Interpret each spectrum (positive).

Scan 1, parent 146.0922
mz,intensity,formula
146.0923,100,C5H12N3O2+ (precursor)
87.0441,98,C4H7O2+ loss of CH5N3
86.0601,50,C4H8NO+ loss of CH4N2O
104.0705,22,C4H10NO2+ loss of CH2N2
60.0561,17,
128.0818,14,C5H10N3O+ loss of H2O
85.0284,11,
111.0553,8,C5H7N2O+ loss of H2O + NH3
69.0338,7,C4H5O+ loss of CH7N3O
119.0491,6,
129.0658,4,C5H9N2O2+ loss of NH3
128.9508,4,
72.0810,4,
97.0282,3,
100.0757,3,
60.0812,2,C3H10N+ loss of C2H2N2O2
88.0476,2,
84.0808,2,
-> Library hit: 4-guanidinobutanoic acid; C5H11N3O2; [M+H]+; N=C(N)NCCCC(=O)O. Compound class: Organic acids and derivatives > Carboxylic acids and derivatives. Observed at 0.3 min.

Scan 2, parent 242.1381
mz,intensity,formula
196.1330,100,C11H18NO2+ loss of CH2O2
168.1383,28,C10H18NO+ loss of C2H2O3
242.1378,17,C12H20NO4+ (precursor)
181.0493,5,
95.0854,4,C7H11+
130.0499,4,
232.8067,3,
123.0655,2,
-> Likely formula C12H19NO4 ([M+H]+, ion C12H20NO4+). Likely class: Carboxylic acids and derivatives. Observed at 3.5 min.

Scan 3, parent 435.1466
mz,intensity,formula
273.0945,100,C10H18NaO7+
255.0840,18,C10H16NaO6+
201.0689,6,C16H9+
366.1226,6,
303.0703,6,
126.9549,6,
327.7949,6,
405.2640,5,
106.1071,4,
-> The ion is C16H28NaO12+. Observed at 0.4 min.

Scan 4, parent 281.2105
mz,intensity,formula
281.2106,100,C17H29O3+ (precursor)
263.2004,62,C17H27O2+ loss of H2O
151.1115,47,C10H15O+
71.0857,45,C5H11+
99.0804,26,C6H11O+
93.0697,24,C7H9+
67.0545,23,C5H7+
109.1011,22,C8H13+
137.0963,10,C9H13O+
55.0547,10,C4H7+
95.0853,10,C7H11+
81.0700,9,C6H9+
107.0856,8,C8H11+
83.0856,8,C6H11+
97.1008,7,C7H13+
79.0543,7,C6H7+
165.1275,7,C11H17O+
69.0336,7,C4H5O+
-> Likely formula C17H28O3 ([M+H]+, ion C17H29O3+). Observed at 5.6 min.
Candidates for C17H28O3 [M+H]+, with the chance of each: 5-Pentyl-2-furanoctanoic acid, CCCCCc1ccc(CCCCCCCC(=O)O)o1 0.29 | none of these 0.71

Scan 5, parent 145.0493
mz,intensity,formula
87.0441,100,C4H7O2+ loss of C2H2O2
85.0285,78,C4H5O2+ loss of C2H4O2
86.0601,51,
69.0338,41,C4H5O+ loss of C2H4O3
97.0284,25,C5H5O2+ loss of CH4O2
121.0163,22,
60.0560,13,
99.0440,13,C5H7O2+ loss of CH2O2
57.0339,13,C3H5O+ loss of C3H4O3
55.0183,12,C3H3O+ loss of C3H6O3
128.0817,12,
104.0706,11,
60.0812,8,
81.0336,8,C5H5O+ loss of CH2O2 + H2O
70.0654,8,
84.0808,8,
120.0197,6,
103.0059,6,
-> The ion is C6H9O4+. Observed at 0.3 min.

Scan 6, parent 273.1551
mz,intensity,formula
273.1555,100,C11H21N4O4+ (precursor)
175.1190,38,C6H15N4O2+ loss of C5H6O2
99.0439,36,C5H7O2+
158.0923,35,C6H12N3O2+
70.0653,30,C4H8N+
116.0705,20,C5H10NO2+
112.0869,17,C5H10N3+
195.1127,12,C10H15N2O2+ loss of CH6N2O2
238.1177,11,
214.1079,11,C10H16NO4+ loss of CH5N3
213.1257,8,
60.0560,6,
152.1070,6,C9H14NO+
196.0963,5,
255.1455,5,C11H19N4O3+ loss of H2O
115.0865,5,C5H11N2O+
211.1545,5,
255.0841,4,
-> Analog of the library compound (CCC=CC(=O)NC(CCCNC(=N)N)C(=O)O); mass difference +15.9949, +O. 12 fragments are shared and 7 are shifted. That gives C11H20N4O4 ([M+H]+). Reads as an extra oxygen (hydroxylated or oxidized form). Treat the relationship as a lead only. Observed at 0.4 min.

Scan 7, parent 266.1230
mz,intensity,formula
248.1128,100,C10H18NO6+ loss of H2O
98.0601,24,C5H8NO+
230.1024,21,C10H16NO5+ loss of 2 H2O
104.1069,19,C5H14NO+
87.0441,15,C4H7O2+
116.0706,15,C5H10NO2+
182.0811,14,C9H12NO3+ loss of CH8O4
86.0599,13,C4H8NO+
266.1245,9,C10H20NO7+ (precursor)
194.0807,8,C10H12NO3+ loss of H8O4
249.1165,6,
212.0910,6,C10H14NO4+ loss of 3 H2O
84.0809,6,C5H10N+
104.0704,6,C4H10NO2+
97.0283,6,C5H5O2+
164.0705,6,C9H10NO2+
250.0687,3,
85.0284,3,
-> Likely formula C10H19NO7 ([M+H]+, ion C10H20NO7+). Likely class: Carboxylic acids and derivatives. Observed at 0.3 min.
Candidates for C10H19NO7 [M+H]+, with the chance of each: 1-[(3-carboxypropyl)amino]-1-deoxy-fructofuranose, O=C(O)CCCNCC1(O)OC(CO)C(O)C1O 0.30 | O=C(O)CCCNCC1(O)OCC(O)C(O)C1O 0.09 | O=C(O)CCCNC1C(O)OC(CO)C(O)C1O 0.06 | O=C(O)CCCNCC(=O)C(O)C(O)C(O)CO 0.04 | O=C(O)CCCNCC1OC(O)(CO)C(O)C1O 0.03 | none of these 0.48

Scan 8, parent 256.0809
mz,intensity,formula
126.0549,100,C6H8NO2+
256.0818,50,C11H14NO6+ (precursor)
85.0285,48,C4H5O2+
130.0499,36,C5H8NO3+
97.0285,15,C5H5O2+
170.0447,6,C7H8NO4+ loss of C4H6O2
131.0337,5,C5H7O4+
84.0808,4,
152.1072,4,
149.1076,3,
84.0445,3,
130.0857,3,
226.0720,3,
194.1298,3,
119.9098,2,
72.0809,2,
-> The ion is C11H14NO6+. Likely class: Carboxylic acids and derivatives. Observed at 0.4 min.
Candidates for C11H13NO6 [M+H]+, with the chance of each: Diroximel, COC(=O)C=CC(=O)OCCN1C(=O)CCC1=O 0.35 | 2-(3-hydroxy-2-methyl-4-oxo-1-pyridinyl)pentanedioic acid, Cc1c(O)c(=O)ccn1C(CCC(=O)O)C(=O)O 0.20 | none of these 0.45

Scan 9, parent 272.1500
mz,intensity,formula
272.1494,100,C14H18N5O+ (precursor)
230.1401,68,C12H16N5+ loss of C2H2O
148.0868,26,C8H10N3+
231.1246,21,C12H15N4O+ loss of C2H3N
124.0871,19,C6H10N3+
189.1129,13,C10H13N4+ loss of C4H5NO
58.0655,8,C3H8N+
107.0602,6,C6H7N2+
213.1134,5,C12H13N4+ loss of C2H5NO
90.9767,5,
203.0435,4,
255.1343,4,
254.1375,4,
264.9360,4,
106.0805,4,
135.0035,4,
-> Best ion formula, uncertain: C14H18N5O+. Another ion of the same compound would help confirm this. Observed at 11.8 min.

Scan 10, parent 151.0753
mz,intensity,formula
105.0698,100,C8H9+ loss of CH2O2
151.0752,82,C9H11O2+ (precursor)
133.0650,40,C9H9O+ loss of H2O
81.0700,10,C6H9+ loss of C3H2O2
110.0714,10,
95.0853,10,C7H11+ loss of C2O2
107.0857,9,C8H11+ loss of CO2
109.1014,8,
109.0652,6,C7H9O+ loss of C2H2O
134.0706,5,
-> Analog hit: Phenylacetic acid | O=C(O)Cc1ccccc1 | [M+H]+ | delta +14.0157 | +CH2. (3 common, 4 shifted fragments) Ion C9H11O2+, neutral C9H10O2. Most simply one more CH2 (methylated form or homolog), position undetermined. Observed at 6.1 min.

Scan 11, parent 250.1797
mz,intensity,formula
250.1798,100,C15H24NO2+ (precursor)
164.1432,79,C11H18N+ loss of C4H6O2
87.0441,28,C4H7O2+
163.1116,6,C11H15O+ loss of C4H9NO
177.0538,6,
145.0289,5,
107.0855,4,C8H11+
226.9542,4,
147.0821,3,
160.0822,3,
121.0496,3,
85.8743,3,
204.1009,3,
-> The ion is C15H24NO2+. Observed at 3.4 min.

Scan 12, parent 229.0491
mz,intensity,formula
229.0492,100,C13H9O4+ (precursor)
157.0645,34,C11H9O+ loss of C2O3
185.0592,27,C12H9O2+ loss of CO2
153.9657,2,
219.8800,2,
98.0031,2,
117.8818,2,
-> Likely formula C13H8O4 ([M+H]+, ion C13H9O4+). Observed at 3.7 min.
Candidates for C13H8O4 [M+H]+, with the chance of each: Urolithin, O=c1oc2cc(O)ccc2c2ccc(O)cc12 0.48 | 8,9-dihydroxybenzo[c]chromen-6-one, O=c1oc2ccccc2c2cc(O)c(O)cc12 0.04 | none of these 0.48

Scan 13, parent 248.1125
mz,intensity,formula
248.1125,100,C10H18NO6+ (precursor)
98.0601,42,C5H8NO+
87.0441,32,C4H7O2+
230.1018,29,C10H16NO5+ loss of H2O
182.0810,24,C9H12NO3+ loss of CH6O3
86.0601,22,C4H8NO+
116.0705,21,C5H10NO2+
147.0137,17,
97.0282,13,C5H5O2+
194.0814,11,C10H12NO3+ loss of 3 H2O
128.0706,9,C6H10NO2+
104.0705,9,C4H10NO2+
129.0032,8,
212.0900,8,
69.0337,8,C4H5O+
184.0967,7,C9H14NO3+ loss of CH2O2 + H2O
143.0187,7,
173.0293,6,
-> The ion is C10H18NO6+. Likely class: Carboxylic acids and derivatives. Co-elutes with scan 7, which gives this ion as a fragment: possibly formed in the source. Observed at 0.3 min.

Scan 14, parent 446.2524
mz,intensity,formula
119.0854,100,C9H11+
135.0803,33,C9H11O+
107.0853,10,C8H11+
69.0337,5,C4H5O+
120.0888,4,
-> Likely formula C25H32O6 ([M+NH4]+, ion C25H36NO6+). Observed at 5.6 min.
Candidates for C25H32O6 [M+NH4]+, with the chance of each: Cc1ccc(C2OC(C(O)CO)C3OC(c4ccc(C)c(C)c4)OC(C)C3O2)cc1C 0.13 | Cc1ccc(C2OC3COC(c4ccc(C(C)C)cc4)OC3C(C(O)CO)O2)cc1C 0.09 | Cc1ccc(C2OCC3OC(c4ccc(C(C)C)cc4)OC(C(O)CO)C3O2)cc1C 0.05 | none of these 0.73

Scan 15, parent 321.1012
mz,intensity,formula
321.0988,100,C14H17N4O3S+ (precursor)
204.0441,64,C6H10N3O3S+
134.0599,33,C8H8NO+
124.0869,32,C6H10N3+
198.0219,26,C8H8NO3S+
108.0445,11,
255.1226,8,
108.1485,6,
-> Tentative: N4-Acetylsulfamethazine (C14H16N4O3S, [M+H]+), CC(O)=Nc1ccc(S(=O)(=O)Nc2nc(C)cc(C)n2)cc1, or a close isomer. Compound class: Benzene and substituted derivatives. Observed at 2.7 min.

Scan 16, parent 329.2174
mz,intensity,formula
329.2181,100,C15H29N4O4+ (precursor)
155.1065,43,C9H15O2+
175.1189,35,C6H15N4O2+
158.0923,26,C6H12N3O2+
70.0655,16,C4H8N+
95.0856,13,
116.0707,13,C5H10NO2+
109.1011,9,
137.0959,8,C9H13O+
60.0560,8,
112.0867,7,C5H10N3+
119.0856,4,
251.1753,4,C14H23N2O2+ loss of CH6N2O2
269.1863,3,C14H25N2O3+ loss of CH4N2O
115.0864,3,C5H11N2O+
294.1801,3,
130.0972,2,C5H12N3O+
72.0807,2,C4H10N+
-> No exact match. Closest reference: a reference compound, CCCC=CC(=O)NC(CCCNC(=N)N)C(=O)O ([M+H]+ 271.1765), shifted by +58.0419 (+C3H6O). 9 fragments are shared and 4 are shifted. Ion C15H29N4O4+, neutral C15H28N4O4. The formula is firmer than the structure. Observed at 2.9 min.

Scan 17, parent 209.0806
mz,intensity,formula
55.0183,100,C3H3O+
177.0546,95,C10H9O3+ loss of CH4O
149.0597,62,C9H9O2+ loss of C2H4O2
209.0806,61,C11H13O4+ (precursor)
191.0701,49,C11H11O3+ loss of H2O
121.0646,43,C8H9O+ loss of C3H4O3
145.0283,42,C9H5O2+ loss of C2H8O2
125.0596,32,
103.0541,28,C8H7+
131.0492,22,C9H7O+ loss of C2H6O3
149.0959,22,
181.0850,19,
153.0547,18,C8H9O3+ loss of C3H4O
93.0698,17,C7H9+
97.0648,15,
107.0491,13,C7H7O+
91.0543,13,C7H7+
117.0336,11,C8H5O+ loss of C3H8O3
-> Level 3: C11H12O4 | [M+H]+ | Sinapaldehyde or isomer | O(C)c1cc(C=CC=O)cc(OC)c1O. Belongs to Benzenoids > Phenols. Observed at 3.2 min.

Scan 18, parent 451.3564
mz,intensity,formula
201.1635,100,C15H21+
391.3367,60,C29H43+ loss of C2H4O2
187.1478,56,C14H19+
95.0856,55,C7H11+
451.3557,41,C31H47O2+ (precursor)
203.1793,37,C15H23+
109.1011,37,C8H13+
215.1794,36,C16H23+
189.1639,34,C14H21+
121.1012,30,C9H13+
123.1166,28,C9H15+
135.1169,17,C10H15+
107.0855,16,C8H11+
147.1167,16,C11H15+
159.1171,15,C12H15+
175.1486,15,C13H19+
173.1321,15,C13H17+
241.1956,14,C18H25+
-> The ion is C31H47O2+. Likely class: Prenol lipids. Observed at 8.7 min.

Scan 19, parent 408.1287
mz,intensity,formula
124.0392,100,C6H6NO2+
106.0287,67,C6H4NO+
250.0709,40,C12H12NO5+
85.0285,13,C4H5O2+
268.0816,12,C12H14NO6+
81.0333,11,C5H5O+
109.0284,10,C6H5O2+
127.0389,8,C6H7O3+
254.9179,7,
373.9649,7,
267.7943,7,
122.9588,7,
98.1176,7,
243.7240,6,
83.9991,6,
-> Likely formula C19H21NO9 ([M+H]+, ion C19H22NO9+). Likely class: Organooxygen compounds. Observed at 2.5 min.
Candidates for C19H21NO9 [M+H]+, with the chance of each: COc1cc(O)ccc1OC1OC(COC(=O)c2cccnc2)C(O)C(O)C1O (in silico) 0.10 | COc1cc(OC2OC(COC(=O)c3cccnc3)C(O)C(O)C2O)ccc1O (in silico) 0.04 | none of these 0.86

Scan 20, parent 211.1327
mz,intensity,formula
81.0336,100,C5H5O+
83.0493,44,C5H7O+
83.0856,41,C6H11+
193.1217,37,
95.0491,36,C6H7O+
91.0542,34,C7H7+
119.0854,32,C9H11+ loss of C3H8O3
81.0699,30,C6H9+
67.0546,25,C5H7+
147.1166,25,C11H15+ loss of CH2O2 + H2O
105.0699,24,C8H9+
175.1116,24,
93.0699,23,C7H9+
157.1010,22,C12H13+ loss of 3 H2O
55.0547,21,C4H7+
95.0855,20,C7H11+
79.0544,18,C6H7+
211.1320,11,C12H19O3+ (precursor)
-> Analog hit: Dodecanedioic acid | O=C(O)CCCCCCCCCCC(=O)O | [M+H-H2O]+ | delta -2.0157 | -H2. (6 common, 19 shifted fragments) That gives C12H19O3+. The link is tentative. Observed at 4.7 min.

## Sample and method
Organism or sample type: Homo sapiens
Acquired on: Q Exactive
Extract: ethanol-water (9:1)
Material: stool
Treatment: sleep restriction/sleep loss
Time: visit 2
Method: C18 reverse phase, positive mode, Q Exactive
Dataset: ONR Primary - Stool
Tags: metabolomics, GNPS, Humans, Sleep
